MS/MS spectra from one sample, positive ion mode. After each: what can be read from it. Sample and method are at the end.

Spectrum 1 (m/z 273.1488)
149.0600 100 C9H9O2+
273.1488 92 C17H21O3+ (precursor)
93.0700 11 C7H9+
255.1383 10 C17H19O2+
237.1280 8 C17H17O+
91.0544 4
227.1436 4
209.1329 4
211.1120 4
109.0650 3
121.0650 3
145.1015 3
213.1277 3
159.0807 2
81.0703 2
171.0811 2
105.0701 2
199.0757 2
Annotation?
The ion is C17H21O3+. It comes off at 8.3 min.

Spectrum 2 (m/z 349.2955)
95.0856 100 C7H11+
81.0702 86 C6H9+
109.1015 66 C8H13+
155.1067 52 C9H15O2+
83.0859 49 C6H11+
331.1911 45
107.0858 34 C8H11+
97.1012 33 C7H13+
93.0701 32 C7H9+
123.1172 32 C9H15+
313.1824 31
97.0648 30 C6H9O+
105.0699 30 C8H9+
135.0805 28 C9H11O+
159.1172 27 C12H15+
119.0858 27 C9H11+
285.1856 27
113.0960 27 C7H13O+
229.1226 26
151.0755 26
207.1385 26
109.0649 25 C7H9O+
133.1012 25 C10H13+
145.1012 24 C11H13+
211.1120 23
215.1073 22
171.1170 22
161.0964 22
Best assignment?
C19H41O5+; most likely C19H40O5 as [M+H]+. No structure assigned. It comes off at 8.5 min.

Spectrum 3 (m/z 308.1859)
291.1595 100 C17H23O4+
193.0862 81 C11H13O3+
99.0806 23 C6H11O+
161.0601 22 C10H9O2+
273.1488 19 C17H21O3+
231.1376 11 C15H19O2+
308.1881 11 C17H26NO4+ (precursor)
151.0755 10 C9H11O2+
185.0600 10
201.1275 8 C14H17O+
133.0651 8 C9H9O+
213.1274 7 C15H17O+
159.0813 6 C11H11O+
245.1539 6 C16H21O2+
119.0857 5 C9H11+
203.0702 5
273.1836 5
145.1013 5 C11H13+
165.0910 5 C10H13O2+
93.0701 5 C7H9+
189.0911 5 C12H13O2+
185.1329 5 C14H17+
83.0493 4 C5H7O+
203.1435 4 C14H19O+
171.1172 4 C13H15+
291.1898 4
241.1229 4
173.0966 4
Best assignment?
C17H26NO4+; most likely C17H22O4 as [M+NH4]+. No structure assigned. It comes off at 8.8 min.

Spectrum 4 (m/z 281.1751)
217.1228 100 C14H17O2+
189.1277 58 C13H17O+
249.1488 39 C15H21O3+
171.1170 33 C13H15+
281.1739 25 C16H25O4+ (precursor)
263.1643 25 C16H23O3+
157.1014 24
151.0757 22 C9H11O2+
175.1119 16 C12H15O+
161.0960 16 C11H13O+
133.1012 14 C10H13+
119.0857 13 C9H11+
221.1168 12 C13H17O3+
147.1165 12 C11H15+
231.1386 12 C15H19O2+
107.0856 11 C8H11+
193.0858 11 C11H13O3+
105.0701 11 C8H9+
203.1065 9 C13H15O2+
143.0858 9 C11H11+
133.0651 9 C9H9O+
125.0962 9 C8H13O+
199.1121 9 C14H15O+
189.0913 9
131.0856 8 C10H11+
165.0914 8 C10H13O2+
147.0807 8 C10H11O+
121.1013 8 C9H13+
Best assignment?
The ion is C16H25O4+. It comes off at 8.4 min.

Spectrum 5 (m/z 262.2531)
262.2534 100 C18H32N+ (precursor)
107.0857 19 C8H11+
95.0857 17 C7H11+
81.0701 15 C6H9+
105.0700 15 C8H9+
121.1014 12 C9H13+
93.0700 12 C7H9+
119.0857 12 C9H11+
124.1122 11 C8H14N+
245.1178 9
149.1328 7 C11H17+
245.2266 7 C18H29+
109.1014 6 C8H13+
135.1168 6 C10H15+
133.1012 6 C10H13+
138.1279 4 C9H16N+
123.1170 4 C9H15+
163.1487 3 C12H19+
147.1166 3 C11H15+
83.0858 3 C6H11+
79.0544 3 C6H7+
91.0542 2 C7H7+
161.1328 2 C12H17+
84.0810 2 C5H10N+
175.1480 2 C13H19+
189.1637 2 C14H21+
97.1015 1 C7H13+
109.0650 1
Identity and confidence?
The ion is C18H32N+. It comes off at 8.8 min.

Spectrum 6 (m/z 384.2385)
117.0700 100 C9H9+
131.0857 84 C10H11+
93.0701 77 C7H9+
133.1014 75 C10H13+
91.0544 74 C7H7+
183.1169 71 C14H15+
145.1014 63 C11H13+
143.0858 63 C11H11+
201.1274 63 C14H17O+
79.0546 61 C6H7+
81.0701 61 C6H9+
105.0700 61 C8H9+
161.0965 60 C11H13O+
119.0857 59 C9H11+
157.1014 56 C12H13+
173.1328 54 C13H17+
107.0855 54 C8H11+
121.1013 54 C9H13+
159.1170 53 C12H15+
95.0856 51 C7H11+
169.1009 44 C13H13+
129.0698 43 C10H9+
141.0700 41 C11H9+
171.1169 40 C13H15+
215.1437 35
275.1645 35 C17H23O3+
123.0807 35 C8H11O+
135.1172 35 C10H15+
What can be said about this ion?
C20H34NO6+; most likely C20H30O6 as [M+NH4]+. No structure assigned. It comes off at 8.7 min.

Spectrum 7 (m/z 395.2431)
99.0442 100 C5H7O2+
131.0705 45 C6H11O3+
105.0700 32 C8H9+
91.0543 29 C7H7+
137.0599 25 C8H9O2+
147.1172 25 C11H15+
107.0493 23 C7H7O+
133.1013 22 C10H13+
189.1274 22 C13H17O+
133.0649 21 C9H9O+
131.0854 20 C10H11+
93.0702 19 C7H9+
79.0547 18 C6H7+
147.0807 17 C10H11O+
117.0701 17 C9H9+
81.0701 17 C6H9+
129.0700 17 C10H9+
85.0286 16 C4H5O2+
95.0493 16 C6H7O+
101.0598 16 C5H9O2+
145.1012 16 C11H13+
119.0857 16 C9H11+
107.0857 16 C8H11+
171.1169 15 C13H15+
143.0856 15 C11H11+
95.0855 14 C7H11+
155.0706 12 C8H11O3+
121.0652 12 C8H9O+
What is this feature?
C22H35O6+; most likely C22H34O6 as [M+H]+. No structure assigned. It comes off at 9.4 min.

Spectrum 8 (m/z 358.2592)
277.1801 100 C17H25O3+
196.9962 52
295.1908 38 C17H27O4+
137.0599 34 C8H9O2+
119.0856 26 C9H11+
179.1061 20 C11H15O2+
221.1172 15
109.0649 14 C7H9O+
303.1594 12
107.0855 11 C8H11+
281.1376 11
81.0699 11 C6H9+
157.1012 10 C12H13+
203.1069 10
95.0855 10 C7H11+
111.0439 10 C6H7O2+
93.0701 10 C7H9+
135.0802 10 C9H11O+
161.0963 10 C11H13O+
143.0854 9 C11H11+
245.1542 9 C16H21O2+
249.1855 8 C16H25O2+
145.1012 8 C11H13+
149.0960 8 C10H13O+
97.0649 8 C6H9O+
125.0959 8 C8H13O+
133.1008 8 C10H13+
123.0802 7 C8H11O+
Identity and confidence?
C19H36NO5+; most likely C19H32O5 as [M+NH4]+. No structure assigned. It comes off at 8.7 min.

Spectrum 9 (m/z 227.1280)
121.0649 100 C8H9O+
195.1018 95 C11H15O3+
163.0756 74 C10H11O2+
135.0806 16 C9H11O+
177.0911 11 C11H13O2+
145.0649 4
117.0700 4
90.9769 3
93.0700 2
91.0543 2
Annotation?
The ion is C12H19O4+. It comes off at 8.6 min.

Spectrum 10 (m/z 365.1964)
287.1646 100 C18H23O3+
149.0600 46 C9H9O2+
205.0857 15 C12H13O3+
259.1695 13 C17H23O2+
347.1869 13 C20H27O5+
191.1069 12 C12H15O2+
151.0756 12 C9H11O2+
231.1011 12 C14H15O3+
191.1430 11 C13H19O+
137.0965 11 C9H13O+
125.0963 11 C8H13O+
269.1545 10 C18H21O2+
109.0650 9 C7H9O+
107.0857 8 C8H11+
245.1544 8 C16H21O2+
109.1015 8 C8H13+
229.1227 7 C15H17O2+
187.1122 7 C13H15O+
329.1745 7 C20H25O4+
97.0649 6 C6H9O+
161.0967 6 C11H13O+
93.0700 6 C7H9+
365.1930 6 C20H29O6+ (precursor)
133.1015 6 C10H13+
165.0913 5 C10H13O2+
119.0858 5 C9H11+
123.0804 5 C8H11O+
189.1276 5 C13H17O+
Annotation?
C20H29O6+; most likely C20H28O6 as [M+H]+. No structure assigned. It comes off at 8.6 min.
Possible structures for C20H28O6 [M+H]+ (probability): CC(=O)OC1CCC(C)(C)C2(O)C(O)C3C(=O)C4=C(CC3CC12)OCC4 10%; COC(=O)C1(C)CCCC2(C)C1CCC1(O)OC12CCC1=CCOC1=O 4%; none of these 86%

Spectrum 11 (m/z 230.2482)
212.2376 100 C14H30N+
230.2483 16 C14H32NO+ (precursor)
83.0858 10 C6H11+
97.1014 8 C7H13+
What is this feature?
C14H32NO+; most likely C14H31NO as [M+H]+. No structure assigned. It comes off at 8.5 min.

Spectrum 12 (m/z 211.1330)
151.1120 100 C10H15O+
123.0806 44 C8H11O+
179.1069 19 C11H15O2+
211.1327 13 C12H19O3+ (precursor)
109.0650 9 C7H9O+
133.1013 7 C10H13+
165.1276 7 C11H17O+
123.1169 6 C9H15+
81.0701 5 C6H9+
105.0699 4 C8H9+
95.0857 3 C7H11+
193.1227 3 C12H17O2+
109.1012 3 C8H13+
107.0858 3 C8H11+
95.0493 2 C6H7O+
Identity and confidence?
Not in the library, but it fragments like Methyl jasmonate (CCC=CCC1C(=O)CCC1CC(=O)OC) offset by -14.0157 = -CH2. Likely C12H18O3, observed as [M+H]+. The link is tentative. It comes off at 8.6 min.

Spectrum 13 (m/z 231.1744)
231.1746 100 C16H23O+ (precursor)
213.1640 44 C16H21+
147.1170 27 C11H15+
133.1013 26 C10H13+
105.0700 16 C8H9+
131.0856 16 C10H11+
171.1170 14 C13H15+
145.1013 13 C11H13+
91.0543 12 C7H7+
119.0857 11 C9H11+
157.1014 8 C12H13+
121.1014 8 C9H13+
117.0700 6 C9H9+
185.1326 5 C14H17+
81.0701 5 C6H9+
187.1482 5 C14H19+
143.0857 5 C11H11+
93.0700 4 C7H9+
135.1168 4 C10H15+
159.1172 4 C12H15+
79.0545 4 C6H7+
95.0856 4 C7H11+
129.0700 4 C10H9+
203.1793 3 C15H23+
149.0961 3 C10H13O+
107.0857 3 C8H11+
189.1271 3 C13H17O+
213.1281 3
Annotation?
The ion is C16H23O+. It comes off at 9.0 min.

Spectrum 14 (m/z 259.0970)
163.0757 100 C10H11O2+
259.0973 32 C15H15O4+ (precursor)
231.1019 22 C14H15O3+
123.0078 20
227.1070 8
199.1119 6
95.0129 6 C5H3O2+
107.0856 4
107.0493 4
129.0702 3
171.1173 3
121.0288 3
217.1224 3
185.0962 3
135.0808 3
143.0858 3
157.1017 2
105.0699 2
145.0652 2
181.1018 2
131.0493 2
79.0544 2
91.0542 2
175.0760 2
Identity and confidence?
The ion is C15H15O4+. It comes off at 9.3 min.

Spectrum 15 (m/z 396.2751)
99.0442 100 C5H7O2+
91.0544 38 C7H7+
131.0856 34 C10H11+
137.0598 32 C8H9O2+
131.0704 31 C6H11O3+
105.0701 31 C8H9+
119.0857 29 C9H11+
145.1015 28 C11H13+
93.0700 28 C7H9+
79.0545 28 C6H7+
100.0473 27
95.0492 26 C6H7O+
147.1171 23 C11H15+
81.0702 23 C6H9+
95.0857 23 C7H11+
101.0598 23 C5H9O2+
133.1016 22 C10H13+
107.0860 22 C8H11+
109.0650 21 C7H9O+
107.0495 21 C7H7O+
189.1279 21 C13H17O+
117.0700 20 C9H9+
143.0863 20 C11H11+
133.0650 20 C9H9O+
347.1851 19
129.0703 19 C10H9+
361.2010 19
121.0649 19 C8H9O+
What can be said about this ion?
C22H38NO5+; most likely C22H34O5 as [M+NH4]+. No structure assigned. It comes off at 9.4 min.

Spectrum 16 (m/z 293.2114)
275.2008 100 C18H27O2+
95.0857 78 C7H11+
113.0963 72 C7H13O+
293.2115 67 C18H29O3+ (precursor)
95.0493 59 C6H7O+
109.1014 43 C8H13+
179.1067 22 C11H15O2+
219.1382 21 C14H19O2+
137.0962 21 C9H13O+
141.0913 20 C8H13O2+
261.1490 15
159.1018 14 C8H15O3+
275.1656 14
81.0701 14 C6H9+
135.0805 13 C9H11O+
159.1171 13 C12H15+
107.0858 13 C8H11+
123.0807 13 C8H11O+
247.1694 12 C16H23O2+
93.0700 12 C7H9+
149.0965 11 C10H13O+
111.0443 11 C6H7O2+
145.1011 10 C11H13+
97.0648 10 C6H9O+
121.1013 10 C9H13+
233.1541 9 C15H21O2+
79.0545 9 C6H7+
119.0856 9 C9H11+
What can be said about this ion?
The ion is C18H29O3+. It comes off at 8.8 min.

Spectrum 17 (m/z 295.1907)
137.0599 100 C8H9O2+
277.1802 48 C17H25O3+
295.1913 16 C17H27O4+ (precursor)
111.0441 14 C6H7O2+
249.1854 14 C16H25O2+
231.1747 12 C16H23O+
203.1800 10 C15H23+
81.0701 10 C6H9+
161.0962 8 C11H13O+
147.1170 7 C11H15+
95.0856 7 C7H11+
109.1013 7 C8H13+
172.1411 6
135.1169 6 C10H15+
175.1117 6 C12H15O+
121.1014 6 C9H13+
133.1012 6 C10H13+
213.1638 6 C16H21+
217.1226 5 C14H17O2+
109.0650 5 C7H9O+
245.1173 5
149.0962 5 C10H13O+
107.0854 5 C8H11+
97.0649 5 C6H9O+
93.0699 4 C7H9+
123.0805 4 C8H11O+
119.0856 4 C9H11+
179.1071 4 C11H15O2+
Which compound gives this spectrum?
The ion is C17H27O4+. It comes off at 8.7 min.

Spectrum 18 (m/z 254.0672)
167.9939 100 C7H6NS2+
236.0566 22 C12H14NS2+
254.0671 16 C12H16NOS2+ (precursor)
87.0806 5 C5H11O+
Best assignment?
C12H16NOS2+; most likely C12H15NOS2 as [M+H]+. No structure assigned. Class: Benzothiazoles. It comes off at 9.3 min.

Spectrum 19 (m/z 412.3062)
271.2270 100 C16H31O3+
312.1164 78
377.1951 55
107.0856 44 C8H11+
345.1705 39
349.2009 38
93.0699 37 C7H9+
289.1432 36
363.1802 36
95.0856 35 C7H11+
123.0806 33 C8H11O+
395.2076 32
356.1785 30
119.0859 29 C9H11+
335.1477 27
121.0650 26 C8H9O+
173.0962 26 C12H13O+
109.0646 26 C7H9O+
121.1010 26 C9H13+
285.1495 25
133.1012 25 C10H13+
149.0965 24 C10H13O+
131.0860 24 C10H11+
215.1072 24 C14H15O2+
175.0757 24 C11H11O2+
335.1859 24
135.0802 23 C9H11O+
169.1015 22 C13H13+
What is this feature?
The ion is C23H42NO5+. It comes off at 8.7 min.
Possible structures for C23H38O5 [M+NH4]+ (probability): Gemeprost, CCCCC(C)(C)C(O)C=CC1C(O)CC(=O)C1CCCCC=CC(=O)OC 31%; Butaprost (free acid), CCCC1(C(O)CC=CC2C(O)CC(=O)C2CCCCCCC(=O)O)CCC1 7%; none of these 62%

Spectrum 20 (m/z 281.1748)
221.1540 100 C14H21O2+
139.0755 59 C8H11O2+
109.1014 57 C8H13+
203.1435 30 C14H19O+
189.1275 29 C13H17O+
165.0913 28 C10H13O2+
95.0857 22 C7H11+
153.0913 21 C9H13O2+
147.1171 16 C11H15+
171.1172 15 C13H15+
125.0600 13 C7H9O2+
145.1016 9 C11H13+
119.0858 9 C9H11+
249.1488 9 C15H21O3+
161.0963 8 C11H13O+
147.0807 8 C10H11O+
105.0702 7 C8H9+
161.1329 7 C12H17+
123.0806 6 C8H11O+
281.1770 6 C16H25O4+ (precursor)
137.0964 6 C9H13O+
243.1025 6
143.0861 5 C11H11+
107.0859 5 C8H11+
231.1396 4
163.1115 4 C11H15O+
93.0699 4
121.1012 4
Which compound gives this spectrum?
C16H25O4+; most likely C16H24O4 as [M+H]+. No structure assigned. It comes off at 9.0 min.

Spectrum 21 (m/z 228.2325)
228.2326 100 C14H30NO+ (precursor)
95.0856 14 C7H11+
81.0701 10 C6H9+
109.1013 7 C8H13+
97.1013 5 C7H13+
83.0857 5 C6H11+
210.2219 4 C14H28N+
123.1169 2 C9H15+
111.1172 2 C8H15+
175.1485 1
137.1326 1
211.2064 1 C14H27O+
93.0700 1 C7H9+
79.0544 1
85.0649 1
193.1588 1
What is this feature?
C14H30NO+; most likely C14H29NO as [M+H]+. No structure assigned. It comes off at 8.7 min.

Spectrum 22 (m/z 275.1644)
215.1434 100 C15H19O+
149.0599 31 C9H9O2+
275.1641 16 C17H23O3+ (precursor)
215.1107 13
159.0808 9 C11H11O+
145.1012 6 C11H13+
257.1537 5 C17H21O2+
173.0958 5 C12H13O+
153.0552 5 C8H9O3+
197.1330 4
149.0963 4
243.1026 3
119.0855 3
157.1012 3
187.1120 3
107.0857 3
173.1325 3
95.0492 3
109.0649 3
229.1594 3
133.1011 3
125.0597 3
187.1478 3
147.0804 3
169.1017 3
131.0857 2
171.1170 2
159.1172 2
Which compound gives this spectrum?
The ion is C17H23O3+. It comes off at 8.5 min.

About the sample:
Source given for the study: Ocean Environmental Samples
MS platform: Q Exactive
This injection: method: Q Exactive
Project: 220420 EcoHABMBARI0421 EnvMetabOrbi
